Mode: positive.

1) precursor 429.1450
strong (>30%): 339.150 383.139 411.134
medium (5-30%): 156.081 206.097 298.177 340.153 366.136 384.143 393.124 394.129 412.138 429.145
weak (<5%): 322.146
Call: C25H21N2O5+; most likely C25H20N2O5 as [M+H]+. No structure assigned. Observed at 4.0 min.

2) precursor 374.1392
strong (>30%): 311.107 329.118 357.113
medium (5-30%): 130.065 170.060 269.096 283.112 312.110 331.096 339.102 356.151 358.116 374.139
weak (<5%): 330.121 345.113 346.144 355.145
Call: Tentative composition C23H20NO4+. Observed at 3.9 min.

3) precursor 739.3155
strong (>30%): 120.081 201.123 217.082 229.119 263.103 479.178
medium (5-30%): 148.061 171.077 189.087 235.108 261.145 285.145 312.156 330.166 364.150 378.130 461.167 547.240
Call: C32H47N6O14+; most likely C32H46N6O14 as [M+H]+. No structure assigned. Likely class: Polypeptides. Observed at 3.2 min.

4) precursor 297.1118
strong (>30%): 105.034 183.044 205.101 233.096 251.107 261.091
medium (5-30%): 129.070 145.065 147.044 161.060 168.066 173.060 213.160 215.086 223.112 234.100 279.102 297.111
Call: Composition C18H17O4+; not identified further. Observed at 3.3 min.

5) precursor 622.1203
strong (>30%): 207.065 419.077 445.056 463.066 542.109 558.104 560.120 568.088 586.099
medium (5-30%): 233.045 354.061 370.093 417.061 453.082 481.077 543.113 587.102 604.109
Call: C30H24NO14+; most likely C30H23NO14 as [M+H]+. No structure assigned. Observed at 3.9 min.

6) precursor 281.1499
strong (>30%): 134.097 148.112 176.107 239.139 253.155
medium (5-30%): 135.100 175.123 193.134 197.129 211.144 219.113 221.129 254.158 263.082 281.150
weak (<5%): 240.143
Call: Composition C14H21N2O4+; not identified further. Observed at 3.4 min.

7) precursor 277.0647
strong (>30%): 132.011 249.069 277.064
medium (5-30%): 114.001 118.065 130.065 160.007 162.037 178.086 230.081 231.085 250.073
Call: C13H13N2O3S+; most likely C13H12N2O3S as [M+H]+. No structure assigned. Observed at 3.3 min.
Ranked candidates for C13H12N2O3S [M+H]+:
9% O=C(O)C1CSC(c2c[nH]c3ccccc23)C(=O)N1 (in silico)
4% O=C(O)C1CSC(=O)C(c2c[nH]c3ccccc23)N1 (in silico)
87% other

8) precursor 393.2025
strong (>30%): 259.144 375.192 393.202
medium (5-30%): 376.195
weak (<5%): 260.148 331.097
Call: C20H29N2O6+; most likely C20H28N2O6 as [M+H]+. No structure assigned. Observed at 3.9 min.
Ranked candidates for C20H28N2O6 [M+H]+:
49% Hunanamycin A, Cc1cc2c3c(c1C)C(C)(C)CCn3c(=O)c(=O)n2CC(O)C(O)C(O)CO
17% Cc1cc2nc(OCC(O)C(O)C(O)CO)c(=O)n3c2c(c1C)C(C)(C)CC3
34% other

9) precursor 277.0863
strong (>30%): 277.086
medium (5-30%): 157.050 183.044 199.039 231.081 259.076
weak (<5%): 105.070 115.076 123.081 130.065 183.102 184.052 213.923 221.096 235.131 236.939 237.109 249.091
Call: Composition C18H13O3+; not identified further. Observed at 4.3 min.

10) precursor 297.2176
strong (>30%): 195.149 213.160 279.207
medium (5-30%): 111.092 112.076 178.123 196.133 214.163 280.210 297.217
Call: Composition C16H29N2O3+; not identified further. Observed at 3.5 min.

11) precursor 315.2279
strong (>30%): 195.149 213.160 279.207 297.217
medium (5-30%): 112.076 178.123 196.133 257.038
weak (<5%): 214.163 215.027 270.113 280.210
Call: C16H31N2O4+; most likely C16H30N2O4 as [M+H]+. No structure assigned. Observed at 3.5 min.
Ranked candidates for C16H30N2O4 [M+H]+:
15% CC(C)CC(=O)NCC1CCC(NC(=O)CC(C)C)C(O)O1
85% other

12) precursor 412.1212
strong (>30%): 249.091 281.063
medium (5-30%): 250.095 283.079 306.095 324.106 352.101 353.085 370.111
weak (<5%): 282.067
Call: C22H22NO5S+; most likely C22H21NO5S as [M+H]+. No structure assigned. Observed at 4.5 min.

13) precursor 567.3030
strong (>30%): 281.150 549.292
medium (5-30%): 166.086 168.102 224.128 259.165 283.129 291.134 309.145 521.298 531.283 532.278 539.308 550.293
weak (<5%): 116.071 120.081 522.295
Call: Tentative composition C27H43N4O9+. Another ion of the same compound would help confirm this. Observed at 3.1 min.

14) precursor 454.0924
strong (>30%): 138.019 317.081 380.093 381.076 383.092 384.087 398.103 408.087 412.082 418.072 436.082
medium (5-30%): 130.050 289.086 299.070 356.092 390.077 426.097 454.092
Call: C26H16NO7+; most likely C26H15NO7 as [M+H]+. No structure assigned. Observed at 4.6 min.

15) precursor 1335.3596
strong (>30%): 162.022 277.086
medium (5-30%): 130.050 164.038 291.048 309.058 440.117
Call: Not annotated. Observed at 4.4 min.

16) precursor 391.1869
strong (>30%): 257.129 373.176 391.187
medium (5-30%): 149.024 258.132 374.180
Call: C20H27N2O6+; most likely C20H26N2O6 as [M+H]+. No structure assigned. Observed at 4.1 min.

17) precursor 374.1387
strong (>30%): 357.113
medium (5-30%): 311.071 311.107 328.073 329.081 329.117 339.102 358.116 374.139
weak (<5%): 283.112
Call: Tentative composition C23H20NO4+. Observed at 4.4 min.

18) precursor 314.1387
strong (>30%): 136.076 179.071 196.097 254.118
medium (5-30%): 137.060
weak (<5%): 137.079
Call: Level 3: related to the [M+H]+ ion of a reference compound, O=C(Cc1ccccc1)NC(Cc1ccc(O)cc1)C(=O)O, with +CH2 (+14.0157 Da). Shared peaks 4, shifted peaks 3. So [M+H]+ of C18H19NO4. The link is tentative. Observed at 4.3 min.

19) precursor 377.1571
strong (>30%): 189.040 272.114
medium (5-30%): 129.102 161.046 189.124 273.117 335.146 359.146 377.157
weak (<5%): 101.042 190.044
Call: C16H29N2O4S2+; most likely C16H28N2O4S2 as [M+H]+. No structure assigned. Observed at 4.0 min.
Ranked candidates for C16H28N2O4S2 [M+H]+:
22% CC(=O)NC(CCCCNC(=O)CCCCC1CCSS1)C(=O)O (in silico)
78% other

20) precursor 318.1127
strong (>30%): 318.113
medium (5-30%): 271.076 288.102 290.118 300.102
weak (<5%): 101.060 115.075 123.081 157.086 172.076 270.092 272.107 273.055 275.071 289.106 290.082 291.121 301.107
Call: C20H16NO3+; most likely C20H15NO3 as [M+H]+. No structure assigned. Observed at 4.4 min.

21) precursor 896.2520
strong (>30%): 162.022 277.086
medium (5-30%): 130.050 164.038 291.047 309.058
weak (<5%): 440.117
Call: Unknown. Observed at 4.4 min.

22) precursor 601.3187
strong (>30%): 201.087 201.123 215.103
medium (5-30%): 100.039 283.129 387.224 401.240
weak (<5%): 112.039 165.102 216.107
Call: C26H45N6O10+; most likely C26H44N6O10 as [M+H]+. No structure assigned. Observed at 3.5 min.

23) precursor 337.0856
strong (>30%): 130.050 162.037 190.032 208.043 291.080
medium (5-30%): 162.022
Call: C15H17N2O5S+; most likely C15H16N2O5S as [M+H]+. No structure assigned. Likely class: Carboxylic acids and derivatives. Observed at 3.5 min.

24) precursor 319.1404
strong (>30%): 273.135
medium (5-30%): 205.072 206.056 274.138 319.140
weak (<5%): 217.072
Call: C15H19N4O4+; most likely C15H18N4O4 as [M+H]+. No structure assigned. Observed at 4.0 min.
Ranked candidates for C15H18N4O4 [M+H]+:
15% CCC(C)C(NC(=O)c1ccc2nc(C)[nH]c(=O)c2n1)C(=O)O (in silico)
85% other

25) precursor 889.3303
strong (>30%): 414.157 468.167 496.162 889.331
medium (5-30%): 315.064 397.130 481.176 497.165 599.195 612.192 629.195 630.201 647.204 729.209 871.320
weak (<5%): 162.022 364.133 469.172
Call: No annotation. Observed at 4.5 min.

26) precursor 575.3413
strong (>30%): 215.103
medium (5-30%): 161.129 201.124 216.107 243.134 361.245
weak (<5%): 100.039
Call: C25H47N6O9+; most likely C25H46N6O9 as [M+H]+. No structure assigned. Observed at 3.3 min.

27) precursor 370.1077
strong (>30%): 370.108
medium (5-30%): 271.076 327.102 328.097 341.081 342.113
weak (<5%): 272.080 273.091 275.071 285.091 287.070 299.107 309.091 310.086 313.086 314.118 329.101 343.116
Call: Tentative composition C23H16NO4+. Observed at 4.6 min.

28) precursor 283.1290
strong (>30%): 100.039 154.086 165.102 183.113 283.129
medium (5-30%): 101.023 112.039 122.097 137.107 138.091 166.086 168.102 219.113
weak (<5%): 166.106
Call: Composition C13H19N2O5+; not identified further. Observed at 3.5 min.

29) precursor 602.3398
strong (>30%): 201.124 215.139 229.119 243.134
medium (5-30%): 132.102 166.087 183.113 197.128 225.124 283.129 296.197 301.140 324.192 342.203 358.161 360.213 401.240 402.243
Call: C27H48N5O10+; most likely C27H47N5O10 as [M+H]+. No structure assigned. Observed at 3.3 min.

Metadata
Organism or sample type: Streptomyces sp.
MS platform: Q Exactive
Time: 14 days
Medium: ISP-2 agar
Method: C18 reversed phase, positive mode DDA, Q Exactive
Material: culture extract
Extract: methanol
Data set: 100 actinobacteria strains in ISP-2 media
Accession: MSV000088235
